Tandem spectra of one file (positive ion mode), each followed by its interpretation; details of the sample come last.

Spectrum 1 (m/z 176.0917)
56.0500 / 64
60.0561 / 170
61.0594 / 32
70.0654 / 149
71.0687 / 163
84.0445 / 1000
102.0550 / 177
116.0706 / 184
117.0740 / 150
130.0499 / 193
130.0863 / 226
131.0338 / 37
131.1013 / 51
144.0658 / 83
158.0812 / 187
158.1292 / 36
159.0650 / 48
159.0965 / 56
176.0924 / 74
Likely formula C7H13NO4 ([M+H]+, ion C7H14NO4+). Likely class: Carboxylic acids and derivatives. (p = 0.92). Elutes at 24 s.
Assigned peaks: 176.0924 C7H14NO4+ precursor; 159.0650 C7H11O4+ loss of NH3; 158.0812 C7H12NO3+ loss of H2O; 144.0658 C6H10NO3+ loss of CH4O; 130.0863 C6H12NO2+ loss of CH2O2; 130.0499 C5H8NO3+ loss of C2H6O; 116.0706 C5H10NO2+ loss of C2H4O2; 102.0550 C4H8NO2+ loss of C3H6O2; 84.0445 C4H6NO+ loss of C3H8O3; 70.0654 C4H8N+; 56.0500 C3H6N+

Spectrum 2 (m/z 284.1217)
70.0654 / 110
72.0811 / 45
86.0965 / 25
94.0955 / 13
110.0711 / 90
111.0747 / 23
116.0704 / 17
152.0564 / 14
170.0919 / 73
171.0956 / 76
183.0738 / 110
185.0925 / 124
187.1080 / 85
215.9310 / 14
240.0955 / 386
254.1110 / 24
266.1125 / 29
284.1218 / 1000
Likely formula C10H19N3O5 ([M+Na]+, ion C10H19N3NaO5+). (p = 0.91). Elutes at 25 s.
Assigned peaks: 284.1218 C10H19N3NaO5+ precursor; 254.1110 C9H17N3NaO4+ loss of CH2O; 240.0955 C8H15N3NaO4+ loss of C2H4O; 187.1080 C8H15N2O3+ loss of C2H4NNaO2; 185.0925 C8H13N2O3+ loss of C2H6NNaO2; 183.0738 C6H12N2NaO3+; 170.0919 C7H12N3O2+; 116.0704 C5H10NO2+; 110.0711 C5H8N3+; 86.0965 C5H12N+; 72.0811 C4H10N+; 70.0654 C4H8N+

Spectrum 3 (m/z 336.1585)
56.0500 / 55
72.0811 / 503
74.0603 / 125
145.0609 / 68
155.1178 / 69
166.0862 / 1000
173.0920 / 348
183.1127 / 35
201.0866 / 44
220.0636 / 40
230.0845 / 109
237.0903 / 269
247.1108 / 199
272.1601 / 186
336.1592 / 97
Likely formula C13H25N3O5S ([M+H]+, ion C13H26N3O5S+). (p = 0.99). Elutes at 28 s.
Assigned peaks: 336.1592 C13H26N3O5S+ precursor; 272.1601 C12H22N3O4+ loss of CH4OS; 247.1108 C10H19N2O3S+ loss of C3H7NO2; 237.0903 C8H17N2O4S+ loss of C5H9NO; 230.0845 C10H16NO3S+; 220.0636 C8H14NO4S+; 201.0866 C8H13N2O4+; 173.0920 C7H13N2O3+; 166.0862 C9H12NO2+; 155.1178 C8H15N2O+; 145.0609 C5H9N2O3+; 74.0603 C3H8NO+; 72.0811 C4H10N+; 56.0500 C3H6N+

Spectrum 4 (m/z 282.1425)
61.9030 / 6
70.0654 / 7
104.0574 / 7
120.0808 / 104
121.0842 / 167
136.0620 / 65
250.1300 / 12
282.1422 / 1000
Likely formula C11H21N3O4 ([M+Na]+, ion C11H21N3NaO4+). Likely class: Carboxylic acids and derivatives. Another ion of the same compound would help confirm this. (p = 0.93). Elutes at 28 s.
Assigned peaks: 282.1422 C11H21N3NaO4+ precursor; 120.0808 C8H10N+; 70.0654 C4H8N+

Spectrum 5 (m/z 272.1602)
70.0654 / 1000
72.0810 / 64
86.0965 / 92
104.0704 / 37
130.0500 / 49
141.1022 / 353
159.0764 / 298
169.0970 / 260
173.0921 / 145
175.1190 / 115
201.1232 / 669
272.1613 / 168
Likely formula C12H21N3O4 ([M+H]+, ion C12H22N3O4+). (p = 0.97). Elutes at 29 s.
Assigned peaks: 272.1613 C12H22N3O4+ precursor; 201.1232 C9H17N2O3+ loss of C3H5NO; 173.0921 C7H13N2O3+ loss of C5H9NO; 169.0970 C8H13N2O2+; 159.0764 C6H11N2O3+; 141.1022 C7H13N2O+; 130.0500 C5H8NO3+; 86.0965 C5H12N+; 72.0810 C4H10N+; 70.0654 C4H8N+

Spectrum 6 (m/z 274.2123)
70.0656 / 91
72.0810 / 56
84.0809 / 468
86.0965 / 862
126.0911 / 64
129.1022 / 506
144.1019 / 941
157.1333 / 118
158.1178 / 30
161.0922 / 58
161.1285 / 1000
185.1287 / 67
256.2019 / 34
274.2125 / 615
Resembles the [M+H]+ spectrum of isoleucyl-lysine (CCC(C)C(N)C(=O)NC(CCCCN)C(=O)O, m/z 260.1969); the precursor differs by +CH2. That gives C13H27N3O3 ([M+H]+). Likely change: one more CH2 (methylated form or homolog). The link is tentative. Elutes at 31 s.
Assigned peaks: 274.2125 C13H28N3O3+ precursor; 256.2019 C13H26N3O2+ loss of H2O; 161.1285 C7H17N2O2+; 157.1333 C8H17N2O+; 144.1019 C7H14NO2+; 129.1022 C6H13N2O+; 86.0965 C5H12N+; 84.0809 C5H10N+; 72.0810 C4H10N+; 70.0656 C4H8N+

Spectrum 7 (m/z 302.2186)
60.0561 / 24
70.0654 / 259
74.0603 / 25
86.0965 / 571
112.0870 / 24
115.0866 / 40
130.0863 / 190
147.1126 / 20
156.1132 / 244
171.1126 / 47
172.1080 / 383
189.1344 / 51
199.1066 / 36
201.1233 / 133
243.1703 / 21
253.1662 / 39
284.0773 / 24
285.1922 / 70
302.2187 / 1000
Likely formula C13H27N5O3 ([M+H]+, ion C13H28N5O3+). (p = 0.97). Elutes at 31 s.
Assigned peaks: 302.2187 C13H28N5O3+ precursor; 285.1922 C13H25N4O3+ loss of NH3; 253.1662 C12H21N4O2+ loss of CH7NO; 201.1233 C9H17N2O3+; 189.1344 C7H17N4O2+; 172.1080 C7H14N3O2+; 171.1126 C8H15N2O2+; 156.1132 C7H14N3O+; 130.0863 C6H12NO2+; 115.0866 C5H11N2O+; 112.0870 C5H10N3+; 86.0965 C5H12N+; 74.0603 C3H8NO+; 70.0654 C4H8N+

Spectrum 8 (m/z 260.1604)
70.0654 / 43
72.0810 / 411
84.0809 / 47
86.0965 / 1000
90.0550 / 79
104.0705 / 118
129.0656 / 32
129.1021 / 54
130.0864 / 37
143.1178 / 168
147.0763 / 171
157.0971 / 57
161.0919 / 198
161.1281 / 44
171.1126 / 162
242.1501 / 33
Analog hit: Leu-Glu | CC(C)CC(N)C(=O)NC(CCC(=O)O)C(=O)O | [M+H]+ | delta -0.9840 | +HN -O. Ion C11H22N3O4+, neutral C11H21N3O4. The formula is firmer than the structure. Elutes at 32 s.
Assigned peaks: 242.1501 C11H20N3O3+ loss of H2O; 171.1126 C8H15N2O2+ loss of C3H7NO2; 161.0919 C6H13N2O3+ loss of C5H9NO; 147.0763 C5H11N2O3+; 143.1178 C7H15N2O+; 130.0864 C6H12NO2+; 129.1021 C6H13N2O+; 129.0656 C5H9N2O2+; 86.0965 C5H12N+; 84.0809 C5H10N+; 72.0810 C4H10N+; 70.0654 C4H8N+

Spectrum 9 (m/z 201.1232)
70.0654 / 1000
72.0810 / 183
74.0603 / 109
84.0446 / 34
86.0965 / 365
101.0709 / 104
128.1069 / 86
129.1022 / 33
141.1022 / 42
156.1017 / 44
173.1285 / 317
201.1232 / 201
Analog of Pro-ile (CCC(C)C(NC(=O)C1CCCN1)C(=O)O); mass difference -28.0313, -C2H4. So [M+H]+ of C9H16N2O3. The scaffold is a hypothesis. Co-elutes with scan 5, which gives this ion as a fragment: possibly formed in the source. Elutes at 32 s.
Assigned peaks: 201.1232 C9H17N2O3+ precursor; 129.1022 C6H13N2O+ loss of C3H4O2; 101.0709 C4H9N2O+; 86.0965 C5H12N+; 84.0446 C4H6NO+; 72.0810 C4H10N+; 70.0654 C4H8N+

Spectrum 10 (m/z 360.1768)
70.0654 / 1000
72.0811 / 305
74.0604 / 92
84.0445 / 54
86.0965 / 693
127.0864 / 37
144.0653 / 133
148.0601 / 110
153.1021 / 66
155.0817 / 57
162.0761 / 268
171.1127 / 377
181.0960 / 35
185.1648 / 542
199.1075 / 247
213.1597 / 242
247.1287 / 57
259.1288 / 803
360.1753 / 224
Likely formula C15H25N3O7 ([M+H]+, ion C15H26N3O7+). (p = 1.00). Elutes at 35 s.
Assigned peaks: 360.1753 C15H26N3O7+ precursor; 259.1288 C11H19N2O5+; 247.1287 C10H19N2O5+; 213.1597 C11H21N2O2+; 199.1075 C9H15N2O3+; 185.1648 C10H21N2O+; 171.1127 C8H15N2O2+; 162.0761 C6H12NO4+; 155.0817 C7H11N2O2+; 153.1021 C8H13N2O+; 148.0601 C5H10NO4+; 144.0653 C6H10NO3+; 86.0965 C5H12N+; 84.0445 C4H6NO+; 74.0604 C3H8NO+; 72.0811 C4H10N+; 70.0654 C4H8N+

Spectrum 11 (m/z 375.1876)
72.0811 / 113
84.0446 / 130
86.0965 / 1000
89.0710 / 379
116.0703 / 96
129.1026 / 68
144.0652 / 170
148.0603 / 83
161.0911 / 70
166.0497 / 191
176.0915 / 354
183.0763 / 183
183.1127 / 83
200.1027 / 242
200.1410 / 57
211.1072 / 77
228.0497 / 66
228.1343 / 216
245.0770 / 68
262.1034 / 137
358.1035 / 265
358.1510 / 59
Likely formula C15H26N4O7 ([M+H]+, ion C15H27N4O7+). (p = 0.97). Elutes at 38 s.
Assigned peaks: 262.1034 C9H16N3O6+; 245.0770 C9H13N2O6+; 228.1343 C10H18N3O3+; 228.0497 C9H10NO6+; 211.1072 C10H15N2O3+; 200.1027 C8H14N3O3+; 183.1127 C9H15N2O2+; 183.0763 C8H11N2O3+; 176.0915 C7H14NO4+; 166.0497 C8H8NO3+; 161.0911 C6H13N2O3+; 148.0603 C5H10NO4+; 144.0652 C6H10NO3+; 129.1026 C6H13N2O+; 116.0703 C5H10NO2+; 89.0710 C3H9N2O+; 86.0965 C5H12N+; 84.0446 C4H6NO+; 72.0811 C4H10N+

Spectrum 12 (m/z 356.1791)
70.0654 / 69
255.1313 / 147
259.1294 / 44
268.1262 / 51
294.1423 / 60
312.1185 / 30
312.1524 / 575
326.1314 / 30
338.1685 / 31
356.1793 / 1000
Likely formula C14H27N3O6 ([M+Na]+, ion C14H27N3NaO6+). (p = 0.97). Elutes at 39 s.
Assigned peaks: 356.1793 C14H27N3NaO6+ precursor; 338.1685 C14H25N3NaO5+ loss of H2O; 326.1314 C12H21N3NaO6+ loss of C2H6; 312.1524 C12H23N3NaO5+ loss of C2H4O; 294.1423 C12H21N3NaO4+ loss of C2H6O2; 268.1262 C10H19N3NaO4+ loss of C4H8O2; 259.1294 C11H19N2O5+ loss of C3H8NNaO; 255.1313 C10H20N2NaO4+; 70.0654 C4H8N+

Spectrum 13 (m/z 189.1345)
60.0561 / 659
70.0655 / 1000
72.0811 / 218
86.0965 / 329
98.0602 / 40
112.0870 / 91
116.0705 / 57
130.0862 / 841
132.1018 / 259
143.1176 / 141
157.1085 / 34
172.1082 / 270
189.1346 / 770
Likely formula C7H16N4O2 ([M+H]+, ion C7H17N4O2+). Likely class: Carboxylic acids and derivatives. (p = 0.84). Elutes at 42 s.
Assigned peaks: 189.1346 C7H17N4O2+ precursor; 172.1082 C7H14N3O2+ loss of NH3; 132.1018 C6H14NO2+ loss of CH3N3; 130.0862 C6H12NO2+ loss of CH5N3; 116.0705 C5H10NO2+ loss of C2H7N3; 112.0870 C5H10N3+ loss of C2H7NO2; 86.0965 C5H12N+; 72.0811 C4H10N+; 70.0655 C4H8N+

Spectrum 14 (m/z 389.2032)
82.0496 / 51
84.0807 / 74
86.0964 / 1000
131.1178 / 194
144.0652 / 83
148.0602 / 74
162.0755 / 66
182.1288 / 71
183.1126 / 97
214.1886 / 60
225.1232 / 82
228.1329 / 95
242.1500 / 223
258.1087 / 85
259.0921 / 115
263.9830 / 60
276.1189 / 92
Likely formula C16H28N4O7 ([M+H]+, ion C16H29N4O7+). (p = 0.91). Elutes at 49 s.
Assigned peaks: 276.1189 C10H18N3O6+; 259.0921 C10H15N2O6+; 258.1087 C10H16N3O5+; 242.1500 C11H20N3O3+; 225.1232 C11H17N2O3+; 183.1126 C9H15N2O2+; 182.1288 C9H16N3O+; 162.0755 C6H12NO4+; 148.0602 C5H10NO4+; 144.0652 C6H10NO3+; 131.1178 C6H15N2O+; 86.0964 C5H12N+; 84.0807 C5H10N+
Possible structures for C16H28N4O7 [M+H]+ (probability): Ile-Gln-Glu, CCC(C)C(N)C(=O)NC(CCC(N)=O)C(=O)NC(CCC(=O)O)C(=O)O (0.17); Leu-Gln-Glu, CC(C)CC(N)C(=O)NC(CCC(N)=O)C(=O)NC(CCC(=O)O)C(=O)O (0.11); not listed (0.72)

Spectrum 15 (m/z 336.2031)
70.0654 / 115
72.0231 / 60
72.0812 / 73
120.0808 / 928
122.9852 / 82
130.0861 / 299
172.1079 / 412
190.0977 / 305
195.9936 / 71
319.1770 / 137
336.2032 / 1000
Likely formula C16H25N5O3 ([M+H]+, ion C16H26N5O3+). Likely class: Carboxylic acids and derivatives. (p = 0.97). Elutes at 53 s.
Assigned peaks: 336.2032 C16H26N5O3+ precursor; 319.1770 C16H23N4O3+ loss of NH3; 190.0977 C10H12N3O+; 172.1079 C7H14N3O2+; 130.0861 C6H12NO2+; 120.0808 C8H10N+; 72.0812 C4H10N+; 70.0654 C4H8N+
Possible structures for C16H25N5O3 [M+H]+ (probability): COC(=O)C(CCCNC(=N)N)NC(=O)C(N)Cc1ccccc1 (in silico) (0.12); N=C(N)NCCCCC(NC(=O)C(N)Cc1ccccc1)C(=O)O (in silico) (0.06); not listed (0.82)

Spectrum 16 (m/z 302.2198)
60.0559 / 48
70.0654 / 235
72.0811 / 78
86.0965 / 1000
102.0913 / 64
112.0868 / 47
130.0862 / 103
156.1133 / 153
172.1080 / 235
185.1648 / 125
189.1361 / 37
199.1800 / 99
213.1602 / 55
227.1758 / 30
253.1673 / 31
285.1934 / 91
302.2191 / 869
Likely formula C13H27N5O3 ([M+H]+, ion C13H28N5O3+). Likely class: Carboxylic acids and derivatives. (p = 0.79). Elutes at 54 s.
Assigned peaks: 302.2191 C13H28N5O3+ precursor; 213.1602 C11H21N2O2+ loss of C2H7N3O; 199.1800 C11H23N2O+; 185.1648 C10H21N2O+; 172.1080 C7H14N3O2+; 156.1133 C7H14N3O+; 130.0862 C6H12NO2+; 112.0868 C5H10N3+; 102.0913 C5H12NO+; 86.0965 C5H12N+; 72.0811 C4H10N+; 70.0654 C4H8N+

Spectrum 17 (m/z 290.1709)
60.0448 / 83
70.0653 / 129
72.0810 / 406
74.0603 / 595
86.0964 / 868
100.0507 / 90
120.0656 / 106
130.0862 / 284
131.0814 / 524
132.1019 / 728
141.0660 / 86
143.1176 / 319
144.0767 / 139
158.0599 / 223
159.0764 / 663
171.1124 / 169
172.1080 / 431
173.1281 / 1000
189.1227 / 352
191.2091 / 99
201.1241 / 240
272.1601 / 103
Likely formula C12H23N3O5 ([M+H]+, ion C12H24N3O5+). (p = 0.92). Elutes at 57 s.
Assigned peaks: 272.1601 C12H22N3O4+ loss of H2O; 201.1241 C9H17N2O3+ loss of C3H7NO2; 189.1227 C8H17N2O3+; 173.1281 C8H17N2O2+; 172.1080 C7H14N3O2+; 171.1124 C8H15N2O2+; 159.0764 C6H11N2O3+; 158.0599 C10H8NO+; 144.0767 C5H10N3O2+; 143.1176 C7H15N2O+; 141.0660 C6H9N2O2+; 132.1019 C6H14NO2+; 131.0814 C5H11N2O2+; 130.0862 C6H12NO2+; 120.0656 C4H10NO3+; 100.0507 C3H6N3O+; 86.0964 C5H12N+; 74.0603 C3H8NO+; 72.0810 C4H10N+; 70.0653 C4H8N+; 60.0448 C2H6NO+

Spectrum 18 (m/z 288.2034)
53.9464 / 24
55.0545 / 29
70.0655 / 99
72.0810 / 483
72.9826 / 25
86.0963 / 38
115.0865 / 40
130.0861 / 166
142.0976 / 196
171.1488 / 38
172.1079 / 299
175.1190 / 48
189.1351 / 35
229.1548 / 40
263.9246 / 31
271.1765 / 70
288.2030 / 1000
Likely formula C12H25N5O3 ([M+H]+, ion C12H26N5O3+). Likely class: Carboxylic acids and derivatives. (p = 0.97). Elutes at 58 s.
Assigned peaks: 288.2030 C12H26N5O3+ precursor; 271.1765 C12H23N4O3+ loss of NH3; 229.1548 C11H21N2O3+ loss of CH5N3; 189.1351 C7H17N4O2+ loss of C5H9NO; 175.1190 C6H15N4O2+; 172.1079 C7H14N3O2+; 171.1488 C9H19N2O+; 142.0976 C6H12N3O+; 130.0861 C6H12NO2+; 115.0865 C5H11N2O+; 86.0963 C5H12N+; 72.0810 C4H10N+; 70.0655 C4H8N+; 55.0545 C4H7+

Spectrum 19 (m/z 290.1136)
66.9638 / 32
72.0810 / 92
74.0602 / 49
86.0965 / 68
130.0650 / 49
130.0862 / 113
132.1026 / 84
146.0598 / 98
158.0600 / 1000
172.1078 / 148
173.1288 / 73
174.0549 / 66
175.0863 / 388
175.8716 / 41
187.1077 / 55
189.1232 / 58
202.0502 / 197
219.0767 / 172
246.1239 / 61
The ion is C14H16N3O4+. (p = 0.99). Elutes at 71 s.
Assigned peaks: 246.1239 C13H16N3O2+ loss of CO2; 219.0767 C11H11N2O3+ loss of C3H5NO; 202.0502 C11H8NO3+ loss of C3H8N2O; 175.0863 C10H11N2O+; 174.0549 C10H8NO2+; 158.0600 C10H8NO+; 146.0598 C9H8NO+; 130.0862 C6H12NO2+; 130.0650 C9H8N+; 74.0602 C3H8NO+; 72.0810 C4H10N+

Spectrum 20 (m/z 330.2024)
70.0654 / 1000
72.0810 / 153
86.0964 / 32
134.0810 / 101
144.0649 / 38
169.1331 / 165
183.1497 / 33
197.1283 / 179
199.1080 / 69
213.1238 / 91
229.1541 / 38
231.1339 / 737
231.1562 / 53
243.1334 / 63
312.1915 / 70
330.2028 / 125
Likely formula C15H27N3O5 ([M+H]+, ion C15H28N3O5+). (p = 0.98). Elutes at 72 s.
Assigned peaks: 330.2028 C15H28N3O5+ precursor; 312.1915 C15H26N3O4+ loss of H2O; 243.1334 C11H19N2O4+ loss of C4H9NO; 231.1339 C10H19N2O4+ loss of C5H9NO; 213.1238 C10H17N2O3+; 199.1080 C9H15N2O3+; 197.1283 C10H17N2O2+; 169.1331 C9H17N2O+; 134.0810 C5H12NO3+; 72.0810 C4H10N+; 70.0654 C4H8N+

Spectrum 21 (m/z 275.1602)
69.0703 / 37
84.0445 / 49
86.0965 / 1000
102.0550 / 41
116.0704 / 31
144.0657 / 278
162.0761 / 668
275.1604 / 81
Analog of Leu-Glu (CC(C)CC(N)C(=O)NC(CCC(=O)O)C(=O)O); mass difference +14.0157, +CH2. Ion C12H23N2O5+, neutral C12H22N2O5. Most simply one more CH2 (methylated form or homolog), position undetermined. The scaffold is a hypothesis. Elutes at 74 s.
Assigned peaks: 275.1604 C12H23N2O5+ precursor; 162.0761 C6H12NO4+; 144.0657 C6H10NO3+; 116.0704 C5H10NO2+; 102.0550 C4H8NO2+; 86.0965 C5H12N+; 84.0445 C4H6NO+; 69.0703 C5H9+

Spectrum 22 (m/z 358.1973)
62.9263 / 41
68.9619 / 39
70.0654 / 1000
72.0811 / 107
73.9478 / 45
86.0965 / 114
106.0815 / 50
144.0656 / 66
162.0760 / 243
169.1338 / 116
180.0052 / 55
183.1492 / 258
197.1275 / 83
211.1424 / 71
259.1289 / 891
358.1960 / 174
Likely formula C16H27N3O6 ([M+H]+, ion C16H28N3O6+). (p = 0.99). Elutes at 83 s.
Assigned peaks: 358.1960 C16H28N3O6+ precursor; 259.1289 C11H19N2O5+ loss of C5H9NO; 197.1275 C10H17N2O2+; 183.1492 C10H19N2O+; 169.1338 C9H17N2O+; 162.0760 C6H12NO4+; 144.0656 C6H10NO3+; 86.0965 C5H12N+; 72.0811 C4H10N+; 70.0654 C4H8N+

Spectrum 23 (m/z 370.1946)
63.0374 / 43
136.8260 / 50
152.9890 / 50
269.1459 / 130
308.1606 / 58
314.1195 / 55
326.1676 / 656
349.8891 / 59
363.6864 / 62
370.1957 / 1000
Likely formula C15H29N3O6 ([M+Na]+, ion C15H29N3NaO6+). Another ion of the same compound would help confirm this. (p = 0.93). Elutes at 85 s.
Assigned peaks: 370.1957 C15H29N3NaO6+ precursor; 326.1676 C13H25N3NaO5+ loss of C2H4O

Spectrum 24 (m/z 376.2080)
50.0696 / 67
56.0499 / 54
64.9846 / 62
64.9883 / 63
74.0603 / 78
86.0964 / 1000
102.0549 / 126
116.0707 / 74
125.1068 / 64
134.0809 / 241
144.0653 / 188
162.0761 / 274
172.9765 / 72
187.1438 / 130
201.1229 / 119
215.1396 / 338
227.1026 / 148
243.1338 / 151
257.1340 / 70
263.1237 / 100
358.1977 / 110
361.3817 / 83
Likely formula C16H29N3O7 ([M+H]+, ion C16H30N3O7+). Likely class: Polypeptides. (p = 0.96). Elutes at 85 s.
Assigned peaks: 358.1977 C16H28N3O6+ loss of H2O; 263.1237 C10H19N2O6+; 257.1340 C8H21N2O7+; 243.1338 C11H19N2O4+; 227.1026 C10H15N2O4+; 215.1396 C10H19N2O3+; 201.1229 C9H17N2O3+; 187.1438 C9H19N2O2+; 162.0761 C6H12NO4+; 144.0653 C6H10NO3+; 134.0809 C5H12NO3+; 125.1068 C7H13N2+; 116.0707 C5H10NO2+; 102.0549 C4H8NO2+; 86.0964 C5H12N+; 74.0603 C3H8NO+; 56.0499 C3H6N+

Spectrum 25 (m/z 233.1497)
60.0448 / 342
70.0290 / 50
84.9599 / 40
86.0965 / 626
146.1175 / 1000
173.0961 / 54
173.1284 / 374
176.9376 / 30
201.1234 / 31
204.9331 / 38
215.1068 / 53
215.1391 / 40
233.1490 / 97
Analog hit: Serylleucine | CC(C)CC(NC(=O)C(N)CO)C(=O)O | [M+H]+ | delta +14.0157 | +CH2. So [M+H]+ of C10H20N2O4. Likely change: one more CH2 (methylated form or homolog). Treat the relationship as a lead only. Elutes at 105 s.
Assigned peaks: 233.1490 C10H21N2O4+ precursor; 215.1391 C10H19N2O3+ loss of H2O; 201.1234 C9H17N2O3+ loss of CH4O; 173.1284 C8H17N2O2+ loss of C2H4O2; 146.1175 C7H16NO2+ loss of C3H5NO2; 86.0965 C5H12N+; 60.0448 C2H6NO+

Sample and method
Source given for the study: environmental samples
Instrument: Q Exactive
Method: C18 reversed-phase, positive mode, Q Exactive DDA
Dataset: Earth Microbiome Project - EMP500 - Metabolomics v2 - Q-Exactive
